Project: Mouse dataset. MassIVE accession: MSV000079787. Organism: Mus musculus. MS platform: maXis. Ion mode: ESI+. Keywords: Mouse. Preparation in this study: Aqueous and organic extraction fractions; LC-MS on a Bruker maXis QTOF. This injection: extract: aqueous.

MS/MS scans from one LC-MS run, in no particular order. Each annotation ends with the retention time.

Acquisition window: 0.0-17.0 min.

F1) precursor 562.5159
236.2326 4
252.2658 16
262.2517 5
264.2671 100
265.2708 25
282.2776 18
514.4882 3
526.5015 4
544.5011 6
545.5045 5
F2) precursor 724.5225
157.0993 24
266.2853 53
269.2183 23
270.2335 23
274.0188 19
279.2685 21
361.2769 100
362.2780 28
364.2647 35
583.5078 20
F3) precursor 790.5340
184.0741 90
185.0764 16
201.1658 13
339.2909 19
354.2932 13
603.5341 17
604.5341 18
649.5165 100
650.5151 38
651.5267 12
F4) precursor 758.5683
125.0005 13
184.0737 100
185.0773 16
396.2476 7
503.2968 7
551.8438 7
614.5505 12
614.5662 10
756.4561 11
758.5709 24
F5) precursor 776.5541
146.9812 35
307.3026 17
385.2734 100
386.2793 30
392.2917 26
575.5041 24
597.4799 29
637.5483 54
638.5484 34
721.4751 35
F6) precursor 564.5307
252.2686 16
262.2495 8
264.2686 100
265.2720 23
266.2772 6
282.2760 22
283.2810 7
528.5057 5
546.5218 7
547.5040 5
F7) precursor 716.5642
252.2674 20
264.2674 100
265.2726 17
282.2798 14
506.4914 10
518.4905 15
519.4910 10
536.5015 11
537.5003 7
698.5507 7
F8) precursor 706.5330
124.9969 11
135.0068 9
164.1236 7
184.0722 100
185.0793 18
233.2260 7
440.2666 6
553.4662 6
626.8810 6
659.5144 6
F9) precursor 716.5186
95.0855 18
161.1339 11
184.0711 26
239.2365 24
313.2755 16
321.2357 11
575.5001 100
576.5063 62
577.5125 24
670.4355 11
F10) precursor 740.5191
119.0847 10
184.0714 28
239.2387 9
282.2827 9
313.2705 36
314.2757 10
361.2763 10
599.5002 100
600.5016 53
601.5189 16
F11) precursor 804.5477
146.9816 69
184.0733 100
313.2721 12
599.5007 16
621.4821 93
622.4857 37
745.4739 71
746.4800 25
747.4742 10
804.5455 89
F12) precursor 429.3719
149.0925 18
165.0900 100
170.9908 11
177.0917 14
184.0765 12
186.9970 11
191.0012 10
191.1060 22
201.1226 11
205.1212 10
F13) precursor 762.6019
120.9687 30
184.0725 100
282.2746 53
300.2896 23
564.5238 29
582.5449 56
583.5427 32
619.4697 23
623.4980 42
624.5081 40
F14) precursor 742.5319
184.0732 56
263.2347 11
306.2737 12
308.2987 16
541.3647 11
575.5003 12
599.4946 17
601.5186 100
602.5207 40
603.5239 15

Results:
F1 (562.5159): Level 3: Cer 18:1;O2/18:2 | C36H67NO3 | [M+H]+. Double-bond positions are not determined. RT 13.7 min.
Peak formulas, by exact mass: m/z 252.2658 C17H34N+; m/z 262.2517 C18H32N+; m/z 264.2671 C18H34N+; m/z 282.2776 C18H36NO+; m/z 544.5011 C36H66NO2+ loss of H2O
F2 (724.5225): Ion formula C41H75NO7P+; adduct and structure open. Class: Glycerophospholipids. RT 13.4 min.
Peak formulas, by exact mass: m/z 157.0993 C12H13+; m/z 266.2853 C18H36N+; m/z 279.2685 C19H35O+; m/z 583.5078 C39H67O3+ loss of C2H8NO4P
F3 (790.5340): Ion formula C45H77NO8P+; adduct and structure open. RT 13.2 min.
Peak formulas, by exact mass: m/z 603.5341 C39H71O4+ loss of C6H6NO4P; m/z 649.5165 C43H69O4+ loss of C2H8NO4P
F4 (758.5683): Ion formula C42H81NO8P+; adduct and structure open. RT 14.1 min.
Peak formulas, by exact mass: m/z 125.0005 C2H6O4P+; m/z 614.5505 C40H72NO3+ loss of C2H9O5P; m/z 758.5709 C42H81NO8P+ (precursor)
F5 (776.5541): Ion formula C45H79NO7P+; adduct and structure open. Class: Glycerophospholipids. RT 13.8 min.
Peak formulas, by exact mass: m/z 575.5041 C37H67O4+
F6 (564.5307): Head-group and chain ions give ceramide: Cer 18:1;O2/18:1, C36H69NO3, [M+H]+. RT 13.9 min.
Peak formulas, by exact mass: m/z 252.2686 C17H34N+; m/z 262.2495 C18H32N+; m/z 264.2686 C18H34N+; m/z 282.2760 C18H36NO+; m/z 528.5057 C36H66NO+ loss of 2 H2O; m/z 546.5218 C36H68NO2+ loss of H2O; m/z 547.5040 C36H67O3+ loss of NH3
F7 (716.5642): C40H77NO9, [M+H]+: HexCer 34:1;O3 or an isomer (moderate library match). Belongs to hexosylceramide. RT 12.9 min.
Peak formulas, by exact mass: m/z 252.2674 C17H34N+; m/z 264.2674 C18H34N+; m/z 282.2798 C18H36NO+; m/z 506.4914 C33H64NO2+; m/z 518.4905 C34H64NO2+ loss of C6H14O7; m/z 536.5015 C34H66NO3+ loss of C6H12O6
F8 (706.5330): phosphatidylcholine; PC 30:0; C38H76NO8P; [M+H]+. RT 13.3 min.
Peak formulas, by exact mass: m/z 184.0722 C5H15NO4P+; m/z 185.0793 C9H13O4+; m/z 233.2260 C17H29+
F9 (716.5186): Ion formula C39H75NO8P+; adduct and structure open. Class: Glycerophospholipids. RT 13.4 min.
Peak formulas, by exact mass: m/z 95.0855 C7H11+; m/z 184.0711 C5H15NO4P+; m/z 239.2365 C16H31O+; m/z 575.5001 C37H67O4+ loss of C2H8NO4P; m/z 576.5063 C33H71NO4P+ loss of C6H4O4
F10 (740.5191): Ion formula C41H75NO8P+; adduct and structure open. RT 13.2 min.
Peak formulas, by exact mass: m/z 119.0847 C9H11+; m/z 184.0714 C5H15NO4P+; m/z 239.2387 C16H31O+; m/z 313.2705 C19H37O3+; m/z 599.5002 C39H67O4+ loss of C2H8NO4P; m/z 601.5189 C39H69O4+ loss of C2H6NO4P
F11 (804.5477): Ion formula C44H80NNaO8P+; adduct and structure open. Class: Glycerophospholipids. RT 13.4 min.
Peak formulas, by exact mass: m/z 146.9816 C2H5NaO4P+; m/z 313.2721 C19H37O3+; m/z 745.4739 C41H71NaO8P+ loss of C3H9N; m/z 804.5455 C44H80NNaO8P+ (precursor)
F12 (429.3719): Ion formula C29H49O2+; adduct and structure open. RT 13.6 min.
Peak formulas, by exact mass: m/z 165.0900 C10H13O2+; m/z 177.0917 C11H13O2+; m/z 191.1060 C12H15O2+; m/z 205.1212 C13H17O2+
F13 (762.6019): Fragments are those of a phosphatidylcholine. Mass fits PC 34:0, C42H84NO8P, as [M+H]+. Only the total of carbons and double bonds is known. RT 13.0 min.
Peak formulas, by exact mass: m/z 120.9687 C2H2O4P+; m/z 184.0725 C5H15NO4P+; m/z 282.2746 C18H36NO+; m/z 300.2896 C18H38NO2+; m/z 582.5449 C36H72NO4+ loss of C6H13O4P; m/z 583.5427 C40H71O2+ loss of C2H14NO6P; m/z 619.4697 C34H68O7P+ loss of C8H17NO; m/z 623.4980 C34H72O7P+ loss of C8H13NO
F14 (742.5319): Ion formula C41H77NO8P+; adduct and structure open. Class: Glycerophospholipids. RT 13.4 min.
Peak formulas, by exact mass: m/z 263.2347 C18H31O+; m/z 541.3647 C30H54O6P+; m/z 575.5003 C37H67O4+ loss of C4H10NO4P; m/z 601.5186 C39H69O4+ loss of C2H8NO4P
